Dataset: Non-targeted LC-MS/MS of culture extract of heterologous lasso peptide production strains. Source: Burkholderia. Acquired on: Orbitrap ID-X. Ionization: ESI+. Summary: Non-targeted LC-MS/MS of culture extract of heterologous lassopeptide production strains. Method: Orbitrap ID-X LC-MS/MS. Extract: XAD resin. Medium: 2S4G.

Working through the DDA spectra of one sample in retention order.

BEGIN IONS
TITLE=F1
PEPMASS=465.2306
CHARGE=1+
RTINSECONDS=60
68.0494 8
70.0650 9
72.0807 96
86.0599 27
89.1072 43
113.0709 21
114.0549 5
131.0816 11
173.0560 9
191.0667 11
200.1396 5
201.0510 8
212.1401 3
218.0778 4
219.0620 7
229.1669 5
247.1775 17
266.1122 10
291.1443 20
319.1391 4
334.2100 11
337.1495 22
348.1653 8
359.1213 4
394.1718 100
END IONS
C17H33N6O9+; most likely C17H32N6O9 as [M+H]+. No structure assigned. Class: Carboxylic acids and derivatives. Estimated probability 0.92.
Peak assignments: m/z 68.0494 C4H6N+; m/z 70.0650 C4H8N+; m/z 72.0807 C4H10N+; m/z 86.0599 C4H8NO+; m/z 89.1072 C4H13N2+; m/z 113.0709 C5H9N2O+; m/z 114.0549 C5H8NO2+; m/z 131.0816 C5H11N2O2+; m/z 173.0560 C6H9N2O4+; m/z 191.0667 C6H11N2O5+; m/z 200.1396 C9H18N3O2+; m/z 201.0510 C7H9N2O5+; m/z 229.1669 C10H21N4O2+; m/z 247.1775 C10H23N4O3+; m/z 394.1718 C17H24N5O6+ loss of H9NO3
Possible structures for C17H32N6O9 [M+H]+ (probability): NCCCCNC(=O)C(CCCN(O)C=O)NC(=O)C(CO)NC(=O)C(N)C(O)C(=O)O (in silico), p=0.17; other, p=0.83

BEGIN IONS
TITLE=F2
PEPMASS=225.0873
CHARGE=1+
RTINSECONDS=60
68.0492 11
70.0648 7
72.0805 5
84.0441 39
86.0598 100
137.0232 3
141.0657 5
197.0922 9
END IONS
Ion formula C10H13N2O4+; adduct and structure open. Class: Carboxylic acids and derivatives. Estimated probability 1.00.
Peak assignments: m/z 68.0492 C4H6N+; m/z 70.0648 C4H8N+; m/z 72.0805 C4H10N+; m/z 84.0441 C4H6NO+; m/z 86.0598 C4H8NO+; m/z 141.0657 C6H9N2O2+ loss of C4H4O2; m/z 197.0922 C9H13N2O3+ loss of CO
Possible structures (probability): O=C(O)CCC1NC(=O)C2CC(O)CN2C1=O as [M+H-H2O]+ (in silico), p=0.18; O=C1CC2C(=O)N3CC(O)CC3C(=O)N2C1 as [M+H]+, p=0.05; other, p=0.77

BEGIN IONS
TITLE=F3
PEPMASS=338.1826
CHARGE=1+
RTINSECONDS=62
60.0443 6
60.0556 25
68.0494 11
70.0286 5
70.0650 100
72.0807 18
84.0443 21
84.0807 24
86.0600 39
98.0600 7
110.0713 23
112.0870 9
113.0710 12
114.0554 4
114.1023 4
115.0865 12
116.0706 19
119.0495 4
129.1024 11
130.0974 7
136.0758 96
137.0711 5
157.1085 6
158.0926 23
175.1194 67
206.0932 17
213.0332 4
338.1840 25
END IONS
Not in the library, but it fragments like 2-(2-amino-3-phenylpropanamido)-5-carbamimidamidopentanoic acid (NC(N)=NCCCC(NC(=O)C(N)Cc1ccccc1)C(=O)O) offset by +15.9949 = +O. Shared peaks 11, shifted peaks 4. That gives C15H23N5O4 ([M+H]+). The link is tentative.
Peak assignments: m/z 70.0650 C4H8N+; m/z 72.0807 C4H10N+; m/z 86.0600 C4H8NO+; m/z 112.0870 C5H10N3+; m/z 113.0710 C5H9N2O+; m/z 114.1023 C5H12N3+; m/z 115.0865 C5H11N2O+; m/z 116.0706 C5H10NO2+; m/z 119.0495 C8H7O+; m/z 130.0974 C5H12N3O+; m/z 136.0758 C8H10NO+; m/z 157.1085 C6H13N4O+; m/z 158.0926 C6H12N3O2+; m/z 175.1194 C6H15N4O2+; m/z 206.0932 C10H12N3O2+; m/z 338.1840 C15H24N5O4+ precursor

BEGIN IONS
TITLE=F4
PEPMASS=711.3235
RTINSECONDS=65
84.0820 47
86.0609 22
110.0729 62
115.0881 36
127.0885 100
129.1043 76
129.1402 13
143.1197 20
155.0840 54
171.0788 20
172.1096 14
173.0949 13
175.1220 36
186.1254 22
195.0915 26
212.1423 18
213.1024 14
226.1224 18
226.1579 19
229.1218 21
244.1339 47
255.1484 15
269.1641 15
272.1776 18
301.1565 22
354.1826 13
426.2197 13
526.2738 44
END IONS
No annotation.

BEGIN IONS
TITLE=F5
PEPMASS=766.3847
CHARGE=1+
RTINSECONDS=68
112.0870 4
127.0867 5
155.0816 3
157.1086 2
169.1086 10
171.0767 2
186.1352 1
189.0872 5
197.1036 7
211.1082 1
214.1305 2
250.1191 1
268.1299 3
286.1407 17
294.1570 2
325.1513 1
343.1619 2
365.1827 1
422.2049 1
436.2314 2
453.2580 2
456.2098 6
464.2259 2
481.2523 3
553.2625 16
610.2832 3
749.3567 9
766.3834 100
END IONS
C32H52N11O11+; most likely C32H51N11O11 as [M+H]+. No structure assigned. Estimated probability 0.98.
Peak assignments: m/z 112.0870 C5H10N3+; m/z 157.1086 C6H13N4O+; m/z 169.1086 C7H13N4O+; m/z 171.0767 C7H11N2O3+; m/z 186.1352 C7H16N5O+; m/z 189.0872 C7H13N2O4+; m/z 197.1036 C8H13N4O2+; m/z 211.1082 C10H15N2O3+; m/z 214.1305 C8H16N5O2+; m/z 250.1191 C12H16N3O3+; m/z 294.1570 C13H20N5O3+; m/z 553.2625 C24H37N6O9+; m/z 610.2832 C26H40N7O10+; m/z 749.3567 C32H49N10O11+ loss of NH3; m/z 766.3834 C32H52N11O11+ precursor

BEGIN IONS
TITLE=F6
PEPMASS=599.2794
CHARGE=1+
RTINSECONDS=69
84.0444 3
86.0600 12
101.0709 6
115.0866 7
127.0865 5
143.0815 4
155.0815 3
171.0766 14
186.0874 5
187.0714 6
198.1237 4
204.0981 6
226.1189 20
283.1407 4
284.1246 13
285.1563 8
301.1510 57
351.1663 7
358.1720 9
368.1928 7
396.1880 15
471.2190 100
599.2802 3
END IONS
C24H39N8O10+; most likely C24H38N8O10 as [M+H]+. No structure assigned. Estimated probability 0.93.
Peak assignments: m/z 86.0600 C4H8NO+; m/z 101.0709 C4H9N2O+; m/z 115.0866 C5H11N2O+; m/z 171.0766 C7H11N2O3+; m/z 186.0874 C7H12N3O3+; m/z 187.0714 C7H11N2O4+; m/z 204.0981 C7H14N3O4+; m/z 226.1189 C10H16N3O3+; m/z 471.2190 C19H31N6O8+; m/z 599.2802 C24H39N8O10+ precursor

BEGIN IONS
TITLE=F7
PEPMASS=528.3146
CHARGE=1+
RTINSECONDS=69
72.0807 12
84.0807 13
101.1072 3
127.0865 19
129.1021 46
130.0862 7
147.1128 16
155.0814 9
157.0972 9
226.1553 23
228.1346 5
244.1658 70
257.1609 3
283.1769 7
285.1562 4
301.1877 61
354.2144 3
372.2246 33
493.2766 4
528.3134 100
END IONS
C23H42N7O7+; most likely C23H41N7O7 as [M+H]+. No structure assigned. Estimated probability 0.93.
Peak assignments: m/z 72.0807 C4H10N+; m/z 84.0807 C5H10N+; m/z 129.1021 C6H13N2O+; m/z 130.0862 C6H12NO2+; m/z 147.1128 C6H15N2O2+; m/z 157.0972 C7H13N2O2+; m/z 226.1553 C11H20N3O2+; m/z 228.1346 C10H18N3O3+; m/z 244.1658 C11H22N3O3+; m/z 257.1609 C11H21N4O3+; m/z 283.1769 C13H23N4O3+; m/z 285.1562 C12H21N4O4+; m/z 301.1877 C13H25N4O4+; m/z 354.2144 C16H28N5O4+; m/z 372.2246 C16H30N5O5+; m/z 493.2766 C23H37N6O6+ loss of H2O + NH3; m/z 528.3134 C23H42N7O7+ precursor

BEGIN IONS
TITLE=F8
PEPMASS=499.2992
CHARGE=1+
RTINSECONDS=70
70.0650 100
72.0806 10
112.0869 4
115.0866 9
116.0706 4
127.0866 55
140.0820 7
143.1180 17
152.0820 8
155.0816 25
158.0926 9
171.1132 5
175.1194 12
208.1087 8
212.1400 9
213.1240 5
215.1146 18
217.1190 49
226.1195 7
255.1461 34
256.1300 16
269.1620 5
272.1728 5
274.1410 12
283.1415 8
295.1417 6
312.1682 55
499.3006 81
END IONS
C21H39N8O6+; most likely C21H38N8O6 as [M+H]+. No structure assigned. Class: Polypeptides. Estimated probability 0.97.
Peak assignments: m/z 70.0650 C4H8N+; m/z 72.0806 C4H10N+; m/z 112.0869 C5H10N3+; m/z 115.0866 C5H11N2O+; m/z 116.0706 C5H10NO2+; m/z 140.0820 C6H10N3O+; m/z 143.1180 C7H15N2O+; m/z 152.0820 C7H10N3O+; m/z 158.0926 C6H12N3O2+; m/z 171.1132 C8H15N2O2+; m/z 175.1194 C6H15N4O2+; m/z 208.1087 C10H14N3O2+; m/z 212.1400 C10H18N3O2+; m/z 213.1240 C10H17N2O3+; m/z 215.1146 C8H15N4O3+; m/z 226.1195 C10H16N3O3+; m/z 255.1461 C11H19N4O3+; m/z 272.1728 C11H22N5O3+; m/z 312.1682 C15H24N2O5+•; m/z 499.3006 C21H39N8O6+ precursor
